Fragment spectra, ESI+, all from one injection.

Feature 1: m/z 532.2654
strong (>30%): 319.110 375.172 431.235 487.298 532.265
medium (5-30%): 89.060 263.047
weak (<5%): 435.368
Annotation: Not annotated. tR 366 s.

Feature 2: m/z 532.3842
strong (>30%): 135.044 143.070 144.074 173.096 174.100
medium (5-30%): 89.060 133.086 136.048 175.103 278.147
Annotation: Ion C28H54NO8+, likely [M+NH4]+ of C28H50O8; structure open. Class: Benzene and substituted derivatives. tR 315 s.
Structure candidates for C28H50O8 [M+NH4]+, most likely first: 0.44 CC(C)(C)CC(C)(C)c1ccc(OCCOCCOCCOCCOCCOCCOCCO)cc1; 0.05 CCCCCCCCc1ccccc1OCCOCCOCCOCCOCCOCCOCCO; 0.51 something else
Peak formulas, by exact mass: 173.096: C12H13O+; 143.070: C7H11O3+; 135.044: C8H7O2+

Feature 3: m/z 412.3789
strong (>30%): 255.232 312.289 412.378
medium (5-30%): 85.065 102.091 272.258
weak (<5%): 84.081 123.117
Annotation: Ion C25H50NO3+, likely [M+H]+ of C25H49NO3; structure open. Class: Fatty Acyls. tR 310 s.
Structure candidates for C25H49NO3 [M+H]+, most likely first: 0.18 CCCCCCCCCCCCCC(=O)OCCN1C(C)(C)CC(O)CC1(C)C (in silico); 0.82 something else
Peak formulas, by exact mass: 412.378: C25H50NO3+ (precursor); 312.289: C19H38NO2+; 272.258: C16H34NO2+; 255.232: C16H31O2+; 123.117: C9H15+; 102.091: C5H12NO+; 85.065: C5H9O+; 84.081: C5H10N+

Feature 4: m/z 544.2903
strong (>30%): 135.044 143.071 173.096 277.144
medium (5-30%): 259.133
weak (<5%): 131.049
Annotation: Ion C30H42NO8+, likely [M+NH4]+ of C30H38O8; structure open. Class: Benzene and substituted derivatives. tR 315 s.
Structure candidates for C30H38O8 [M+NH4]+, most likely first: 0.09 C=C(C)C(=O)OCC(O)COc1ccc(C(C)(C)c2ccc(OCC(COC(=O)C(=C)C)OC)cc2)cc1 (in silico); 0.06 C=C(C)C(=O)OCC(O)COc1ccc(C(C)(C)c2ccc(OCC(COC)OC(=O)C(=C)C)cc2)cc1 (in silico); 0.05 C=C(C)C(=O)OCC(O)COc1ccc(C(C)(C)c2ccc(OCC(O)COC(=O)C(=C)C)cc2C)cc1; 0.80 something else
Peak formulas, by exact mass: 277.144: C16H21O4+; 259.133: C16H19O3+; 173.096: C12H13O+; 143.071: C7H11O3+; 135.044: C8H7O2+; 131.049: C9H7O+

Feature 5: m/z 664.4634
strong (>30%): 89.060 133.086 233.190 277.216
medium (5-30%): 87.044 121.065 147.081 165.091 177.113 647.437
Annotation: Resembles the [M+NH4]+ spectrum of Nonoxynol-9 (CCCCCCCCCc1ccc(OCCOCCOCCOCCOCCOCCOCCOCCOCCO)cc1, m/z 634.4525); the precursor differs by +CH2O. That gives C34H62O11 ([M+NH4]+). The scaffold is a hypothesis. tR 313 s.
Peak formulas, by exact mass: 647.437: C34H63O11+ (NH3 lost); 277.216: C18H29O2+; 177.113: C8H17O4+; 165.091: C10H13O2+; 147.081: C10H11O+; 133.086: C6H13O3+; 121.065: C8H9O+; 89.060: C4H9O2+; 87.044: C4H7O2+

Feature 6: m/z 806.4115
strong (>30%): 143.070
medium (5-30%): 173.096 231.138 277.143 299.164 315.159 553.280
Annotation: No annotation. tR 350 s.

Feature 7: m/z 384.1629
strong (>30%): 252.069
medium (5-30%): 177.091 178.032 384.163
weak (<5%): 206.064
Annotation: Ion C22H26NO3S+, likely [M+H]+ of C22H25NO3S; structure open. tR 320 s.
Peak formulas, by exact mass: 384.163: C22H26NO3S+ (precursor); 252.069: C12H14NO3S+; 206.064: C11H12NOS+; 178.032: C9H8NOS+; 177.091: C11H13O2+

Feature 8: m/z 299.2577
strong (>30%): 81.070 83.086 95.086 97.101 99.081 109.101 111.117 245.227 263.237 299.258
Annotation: Ion formula C18H35O3+; adduct and structure open. tR 343 s.
Peak formulas, by exact mass: 299.258: C18H35O3+ (precursor); 263.237: C18H31O+ (2 H2O lost); 245.227: C18H29+ (3 H2O lost); 111.117: C8H15+; 109.101: C8H13+; 99.081: C6H11O+; 97.101: C7H13+; 95.086: C7H11+; 83.086: C6H11+; 81.070: C6H9+

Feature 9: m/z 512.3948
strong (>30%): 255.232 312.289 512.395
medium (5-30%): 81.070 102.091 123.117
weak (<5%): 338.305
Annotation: Ion formula probably C29H54NO6+. tR 318 s.
Peak formulas, by exact mass: 512.395: C29H54NO6+ (precursor); 338.305: C21H40NO2+; 312.289: C19H38NO2+; 255.232: C16H31O2+; 123.117: C9H15+; 102.091: C5H12NO+; 81.070: C6H9+

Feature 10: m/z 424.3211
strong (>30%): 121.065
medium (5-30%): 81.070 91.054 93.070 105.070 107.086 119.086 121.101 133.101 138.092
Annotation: Ion formula C28H42NO2+; adduct and structure open. Class: Phenols. tR 370 s.
Peak formulas, by exact mass: 138.092: C8H12NO+; 133.101: C10H13+; 121.101: C9H13+; 121.065: C8H9O+; 119.086: C9H11+; 107.086: C8H11+; 105.070: C8H9+; 93.070: C7H9+; 91.054: C7H7+; 81.070: C6H9+

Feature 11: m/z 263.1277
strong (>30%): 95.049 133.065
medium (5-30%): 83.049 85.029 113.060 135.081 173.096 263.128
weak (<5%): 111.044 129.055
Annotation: Ion formula C15H19O4+; adduct and structure open. tR 328 s.
Peak formulas, by exact mass: 263.128: C15H19O4+ (precursor); 173.096: C12H13O+ (C3H6O3 lost); 135.081: C9H11O+; 133.065: C9H9O+; 129.055: C6H9O3+; 113.060: C6H9O2+; 111.044: C6H7O2+; 95.049: C6H7O+; 85.029: C4H5O2+; 83.049: C5H7O+

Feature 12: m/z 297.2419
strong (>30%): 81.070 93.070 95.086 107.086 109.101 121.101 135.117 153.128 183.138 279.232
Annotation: Ion formula C18H33O3+; adduct and structure open. tR 334 s.
Peak formulas, by exact mass: 279.232: C18H31O2+ (H2O lost); 183.138: C11H19O2+; 153.128: C10H17O+; 135.117: C10H15+; 121.101: C9H13+; 109.101: C8H13+; 107.086: C8H11+; 95.086: C7H11+; 93.070: C7H9+; 81.070: C6H9+

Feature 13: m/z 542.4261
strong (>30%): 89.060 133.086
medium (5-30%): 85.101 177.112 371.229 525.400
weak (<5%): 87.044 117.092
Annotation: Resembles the [M+NH4]+ spectrum of Polidocanol (CCCCCCCCCCCCOCCOCCOCCOCCOCCOCCOCCOCCOCCO, m/z 600.4681); the precursor differs by -C3H6O. That gives C27H56O9 ([M+NH4]+). The link is tentative. tR 326 s.
Peak formulas, by exact mass: 525.400: C27H57O9+ (NH3 lost); 371.229: C16H35O9+; 177.112: C8H17O4+; 133.086: C6H13O3+; 117.092: C6H13O2+; 89.060: C4H9O2+; 87.044: C4H7O2+; 85.101: C6H13+

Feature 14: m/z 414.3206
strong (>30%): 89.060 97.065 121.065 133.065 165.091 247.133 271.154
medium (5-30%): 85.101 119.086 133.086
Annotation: Ion C23H44NO5+, likely [M+NH4]+ of C23H40O5; structure open. tR 337 s.
Structure candidates for C23H40O5 [M+NH4]+, most likely first: 0.30 CCCCCCC(C)(C)c1ccc(OCCOCCOCCOCCO)cc1; 0.70 something else
Peak formulas, by exact mass: 271.154: C14H23O5+; 165.091: C10H13O2+; 133.065: C9H9O+; 121.065: C8H9O+; 119.086: C9H11+; 97.065: C6H9O+; 85.101: C6H13+

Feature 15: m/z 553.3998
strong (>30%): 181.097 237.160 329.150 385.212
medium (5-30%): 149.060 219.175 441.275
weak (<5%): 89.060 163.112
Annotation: C34H52N2O4, seen as [M+H]+. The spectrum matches Antioxidant 1024, CC(C)(C)c1cc(CCC(=O)NNC(=O)CCc2cc(C(C)(C)C)c(O)c(C(C)(C)C)c2)cc(C(C)(C)C)c1O (MSI level 2). tR 358 s.
Peak formulas, by exact mass: 441.275: C26H37N2O4+; 385.212: C22H29N2O4+; 329.150: C18H21N2O4+; 237.160: C13H21N2O2+; 219.175: C15H23O+; 181.097: C9H13N2O2+; 163.112: C11H15O+; 149.060: C9H9O2+

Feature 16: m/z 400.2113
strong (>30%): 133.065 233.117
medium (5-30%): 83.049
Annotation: Ion C23H30NO5+, likely [M+NH4]+ of C23H26O5; structure open. Class: Benzene and substituted derivatives. tR 336 s.
Peak formulas, by exact mass: 233.117: C14H17O3+; 133.065: C9H9O+; 83.049: C5H7O+

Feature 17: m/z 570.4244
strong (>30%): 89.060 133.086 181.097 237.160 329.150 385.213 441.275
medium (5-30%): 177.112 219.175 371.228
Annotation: Antioxidant 1024, CC(C)(C)c1cc(CCC(=O)NNC(=O)CCc2cc(C(C)(C)C)c(O)c(C(C)(C)C)c2)cc(C(C)(C)C)c1O; C34H52N2O4, [M+NH4]+. No standard was run. tR 357 s.
Structure candidates for C34H52N2O4 [M+NH4]+, most likely first: 0.92 Antioxidant 1024, CC(C)(C)c1cc(CCC(=O)NNC(=O)CCc2cc(C(C)(C)C)c(O)c(C(C)(C)C)c2)cc(C(C)(C)C)c1O; 0.08 something else
Peak formulas, by exact mass: 441.275: C26H37N2O4+; 385.213: C22H29N2O4+; 329.150: C18H21N2O4+; 237.160: C13H21N2O2+; 219.175: C15H23O+; 181.097: C9H13N2O2+

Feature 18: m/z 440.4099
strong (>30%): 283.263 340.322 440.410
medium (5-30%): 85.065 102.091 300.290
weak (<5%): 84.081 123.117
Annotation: Ion C27H54NO3+, likely [M+H]+ of C27H53NO3; structure open. Class: Fatty Acyls. tR 344 s.
Structure candidates for C27H53NO3 [M+H]+, most likely first: 0.20 CCCCCCCCCCCCCCCC(=O)OCCN1C(C)(C)CC(O)CC1(C)C (in silico); 0.80 something else
Peak formulas, by exact mass: 440.410: C27H54NO3+ (precursor); 340.322: C21H42NO2+; 300.290: C18H38NO2+; 283.263: C18H35O2+; 123.117: C9H15+; 102.091: C5H12NO+; 85.065: C5H9O+; 84.081: C5H10N+

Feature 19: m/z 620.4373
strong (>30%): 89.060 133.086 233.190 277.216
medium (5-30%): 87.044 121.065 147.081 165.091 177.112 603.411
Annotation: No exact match. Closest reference: Nonoxynol-9, CCCCCCCCCc1ccc(OCCOCCOCCOCCOCCOCCOCCOCCOCCO)cc1 ([M+NH4]+ 634.4525), shifted by -14.0157 (-CH2). That gives C32H58O10 ([M+NH4]+). Likely change: one CH2 fewer (demethylated form or lower homolog). The link is tentative. tR 313 s.
Peak formulas, by exact mass: 603.411: C32H59O10+ (NH3 lost); 277.216: C18H29O2+; 233.190: C16H25O+; 177.112: C8H17O4+; 165.091: C10H13O2+; 147.081: C10H11O+; 133.086: C6H13O3+; 121.065: C8H9O+; 89.060: C4H9O2+; 87.044: C4H7O2+

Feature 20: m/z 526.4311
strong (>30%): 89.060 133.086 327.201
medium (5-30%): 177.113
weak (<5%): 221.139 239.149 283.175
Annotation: Ion C27H60NO8+, likely [M+NH4]+ of C27H56O8; structure open. Class: Organooxygen compounds. tR 360 s.
Structure candidates for C27H56O8 [M+NH4]+, most likely first: 0.19 CCCCCCCCCCCCCOCCOCCOCCOCCOCCOCCOCCO; 0.10 CCCCCCCCCCCC(C)OCCOCCOCCOCCOCCOCCOCCO (in silico); 0.71 something else
Peak formulas, by exact mass: 327.201: C14H31O8+; 283.175: C12H27O7+; 239.149: C10H23O6+

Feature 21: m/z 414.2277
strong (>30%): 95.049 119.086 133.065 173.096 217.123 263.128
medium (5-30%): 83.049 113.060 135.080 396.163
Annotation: Ion C24H32NO5+, likely [M+NH4]+ of C24H28O5; structure open. tR 329 s.
Peak formulas, by exact mass: 263.128: C15H19O4+; 217.123: C14H17O2+; 173.096: C12H13O+; 135.080: C9H11O+; 133.065: C9H9O+; 119.086: C9H11+; 113.060: C6H9O2+; 95.049: C6H7O+; 83.049: C5H7O+

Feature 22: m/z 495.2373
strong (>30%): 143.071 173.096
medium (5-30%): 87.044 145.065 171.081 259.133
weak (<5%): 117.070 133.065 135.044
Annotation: Ion formula C29H35O7+; adduct and structure open. tR 313 s.
Peak formulas, by exact mass: 259.133: C16H19O3+; 173.096: C12H13O+; 171.081: C12H11O+; 145.065: C10H9O+; 143.071: C7H11O3+; 135.044: C8H7O2+; 133.065: C9H9O+; 117.070: C9H9+; 87.044: C4H7O2+

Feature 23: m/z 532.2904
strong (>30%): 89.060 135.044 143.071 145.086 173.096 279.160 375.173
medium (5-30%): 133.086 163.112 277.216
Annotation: Ion C29H42NO8+, likely [M+NH4]+ of C29H38O8; structure open. Class: Benzene and substituted derivatives. tR 321 s.
Structure candidates for C29H38O8 [M+NH4]+, most likely first: 0.21 C=C(C)C(=O)OCC(O)COc1ccc(C(C)(C)c2ccc(OCC(O)COC(=O)C(C)C)cc2)cc1 (in silico); 0.79 something else
Peak formulas, by exact mass: 279.160: C16H23O4+; 277.216: C18H29O2+; 173.096: C12H13O+; 163.112: C11H15O+; 145.086: C7H13O3+; 143.071: C7H11O3+; 135.044: C8H7O2+

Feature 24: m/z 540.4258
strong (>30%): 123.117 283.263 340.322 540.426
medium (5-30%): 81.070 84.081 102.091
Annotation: Ion formula C31H58NO6+; adduct and structure open. Class: Fatty Acyls. tR 351 s.
Peak formulas, by exact mass: 540.426: C31H58NO6+ (precursor); 340.322: C21H42NO2+; 283.263: C18H35O2+; 123.117: C9H15+; 102.091: C5H12NO+; 84.081: C5H10N+; 81.070: C6H9+

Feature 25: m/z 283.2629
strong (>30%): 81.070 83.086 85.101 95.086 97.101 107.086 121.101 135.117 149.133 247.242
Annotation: Ion formula C18H35O2+; adduct and structure open. tR 338 s.
Peak formulas, by exact mass: 247.242: C18H31+ (2 H2O lost); 149.133: C11H17+; 135.117: C10H15+; 121.101: C9H13+; 107.086: C8H11+; 97.101: C7H13+; 95.086: C7H11+; 85.101: C6H13+; 83.086: C6H11+; 81.070: C6H9+

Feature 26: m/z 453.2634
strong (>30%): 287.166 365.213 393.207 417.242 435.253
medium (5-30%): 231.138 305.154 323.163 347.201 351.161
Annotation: Ion formula C28H37O5+; adduct and structure open. tR 330 s.
Peak formulas, by exact mass: 435.253: C28H35O4+ (H2O lost); 417.242: C28H33O3+ (2 H2O lost); 393.207: C25H29O4+ (C3H8O lost); 365.213: C24H29O3+ (C4H8O2 lost); 347.201: C24H27O2+; 323.163: C21H23O3+; 305.154: C21H21O2+; 287.166: C18H23O3+; 231.138: C15H19O2+

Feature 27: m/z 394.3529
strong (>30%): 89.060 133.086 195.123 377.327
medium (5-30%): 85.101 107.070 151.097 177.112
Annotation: Ion C21H48NO5+, likely [M+NH4]+ of C21H44O5; structure open. tR 368 s.
Structure candidates for C21H44O5 [M+NH4]+, most likely first: 0.13 2-[2-[2-(2-tridecoxyethoxy)ethoxy]ethoxy]ethanol, CCCCCCCCCCCCCOCCOCCOCCOCCO; 0.06 2-[2-[2-(2-tridecan-7-yloxyethoxy)ethoxy]ethoxy]ethanol, CCCCCCC(CCCCCC)OCCOCCOCCOCCO; 0.04 CCCCCCCCCCCC(C)OCCOCCOCCOCCO (in silico); 0.77 something else
Peak formulas, by exact mass: 377.327: C21H45O5+ (NH3 lost); 195.123: C8H19O5+; 151.097: C6H15O4+; 107.070: C4H11O3+; 85.101: C6H13+

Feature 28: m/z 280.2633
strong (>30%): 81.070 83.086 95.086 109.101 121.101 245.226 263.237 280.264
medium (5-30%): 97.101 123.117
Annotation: Ion formula C18H34NO+; adduct and structure open. tR 355 s.
Peak formulas, by exact mass: 280.264: C18H34NO+ (precursor); 263.237: C18H31O+ (NH3 lost); 245.226: C18H29+ (H2O + NH3 lost); 123.117: C9H15+; 121.101: C9H13+; 109.101: C8H13+; 97.101: C7H13+; 95.086: C7H11+; 83.086: C6H11+; 81.070: C6H9+

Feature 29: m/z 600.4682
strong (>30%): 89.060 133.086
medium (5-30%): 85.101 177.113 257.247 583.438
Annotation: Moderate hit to Polidocanol, O(CCOCCOCCOCCCCCCCCCCCC)CCOCCOCCOCCOCCOCCO; C30H62O10 as [M+NH4]+. The formula is firmer than the structure. The spectrum does not place double bonds or branches. tR 344 s.
Peak formulas, by exact mass: 257.247: C16H33O2+; 177.113: C8H17O4+; 133.086: C6H13O3+; 89.060: C4H9O2+; 85.101: C6H13+

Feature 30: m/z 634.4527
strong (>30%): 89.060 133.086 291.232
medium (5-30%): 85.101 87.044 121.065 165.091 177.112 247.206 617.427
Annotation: Nonoxynol-9, C33H60O10, [M+NH4]+, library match (level 2). SMILES CCCCCCCCCc1ccc(OCCOCCOCCOCCOCCOCCOCCOCCOCCO)cc1. Class: Phenol ethers. tR 334 s.
Peak formulas, by exact mass: 617.427: C33H61O10+ (NH3 lost); 291.232: C19H31O2+; 247.206: C17H27O+; 177.112: C8H17O4+; 165.091: C10H13O2+; 133.086: C6H13O3+; 121.065: C8H9O+; 89.060: C4H9O2+; 87.044: C4H7O2+; 85.101: C6H13+

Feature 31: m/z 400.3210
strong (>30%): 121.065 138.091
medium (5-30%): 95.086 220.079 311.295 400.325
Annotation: Level 3: C26H41NO2 | [M+H]+ | FA 18:2 amide of tyramine or isomer. Could also be *NCc1cccc(OC)c1 with * = one 18:2 acyl chain. tR 372 s.
Peak formulas, by exact mass: 400.325: C26H42NO2+ (precursor); 138.091: C8H12NO+; 121.065: C8H9O+; 95.086: C7H11+

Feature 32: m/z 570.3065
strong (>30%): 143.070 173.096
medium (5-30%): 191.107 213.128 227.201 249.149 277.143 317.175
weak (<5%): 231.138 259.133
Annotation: Ion C32H44NO8+, likely [M+NH4]+ of C32H40O8; structure open. Class: Benzene and substituted derivatives. tR 327 s.
Peak formulas, by exact mass: 317.175: C19H25O4+; 277.143: C16H21O4+; 259.133: C16H19O3+; 249.149: C15H21O3+; 231.138: C15H19O2+; 227.201: C14H27O2+; 213.128: C15H17O+; 191.107: C12H15O2+; 173.096: C12H13O+; 143.070: C7H11O3+

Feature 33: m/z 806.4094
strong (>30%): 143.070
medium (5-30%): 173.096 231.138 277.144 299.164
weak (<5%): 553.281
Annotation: Not annotated. tR 352 s.

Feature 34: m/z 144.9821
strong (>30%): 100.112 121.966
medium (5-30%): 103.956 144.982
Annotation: No confident match or formula. tR 354 s.

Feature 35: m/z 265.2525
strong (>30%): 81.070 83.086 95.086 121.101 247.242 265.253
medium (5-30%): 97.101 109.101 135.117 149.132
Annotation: Ion formula C18H33O+; adduct and structure open. Class: Fatty Acyls. tR 339 s.
Peak formulas, by exact mass: 265.253: C18H33O+ (precursor); 247.242: C18H31+ (H2O lost); 149.132: C11H17+; 135.117: C10H15+; 121.101: C9H13+; 109.101: C8H13+; 97.101: C7H13+; 95.086: C7H11+; 83.086: C6H11+; 81.070: C6H9+

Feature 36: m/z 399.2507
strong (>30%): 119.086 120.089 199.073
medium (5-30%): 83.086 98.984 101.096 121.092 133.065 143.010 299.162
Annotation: Tri(butoxyethyl)phosphate, CCCCOCCOP(=O)(OCCOCCCC)OCCOCCCC; C18H39O7P, [M+H]+. No standard was run. tR 320 s.
Structure candidates for C18H39O7P [M+H]+, most likely first: 0.92 Tri(butoxyethyl)phosphate, CCCCOCCOP(=O)(OCCOCCCC)OCCOCCCC; 0.08 something else
Peak formulas, by exact mass: 299.162: C12H28O6P+; 199.073: C6H16O5P+; 143.010: C2H8O5P+; 133.065: C9H9O+; 119.086: C9H11+; 101.096: C6H13O+; 98.984: H4O4P+; 83.086: C6H11+

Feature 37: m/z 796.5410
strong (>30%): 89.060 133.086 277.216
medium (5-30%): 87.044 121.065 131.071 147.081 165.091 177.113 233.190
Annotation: Ion C40H78NO14+, likely [M+NH4]+ of C40H74O14; structure open. Class: Benzene and substituted derivatives. tR 312 s.
Structure candidates for C40H74O14 [M+NH4]+, most likely first: 0.48 Triton X-100.13, CC(C)(C)CC(C)(C)c1ccc(OCCOCCOCCOCCOCCOCCOCCOCCOCCOCCOCCOCCOCCO)cc1; 0.15 CCCCCCCCc1ccc(OCCOCCOCCOCCOCCOCCOCCOCCOCCOCCOCCOCCOCCO)cc1; 0.37 something else
Peak formulas, by exact mass: 277.216: C18H29O2+; 233.190: C16H25O+; 177.113: C8H17O4+; 165.091: C10H13O2+; 147.081: C10H11O+; 133.086: C6H13O3+; 131.071: C6H11O3+; 121.065: C8H9O+; 89.060: C4H9O2+; 87.044: C4H7O2+

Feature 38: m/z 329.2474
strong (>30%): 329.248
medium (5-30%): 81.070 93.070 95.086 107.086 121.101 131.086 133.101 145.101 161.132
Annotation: Ion formula C22H33O2+; adduct and structure open. Class: Fatty Acyls. tR 376 s.
Peak formulas, by exact mass: 329.248: C22H33O2+ (precursor); 161.132: C12H17+; 145.101: C11H13+; 133.101: C10H13+; 131.086: C10H11+; 121.101: C9H13+; 107.086: C8H11+; 95.086: C7H11+; 93.070: C7H9+; 81.070: C6H9+

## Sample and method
Source: Homo sapiens
Mass spectrometer: Q Exactive
Sample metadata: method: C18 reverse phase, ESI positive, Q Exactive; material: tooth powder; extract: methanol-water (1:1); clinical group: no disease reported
Title: phase2 1000 teeth
Repository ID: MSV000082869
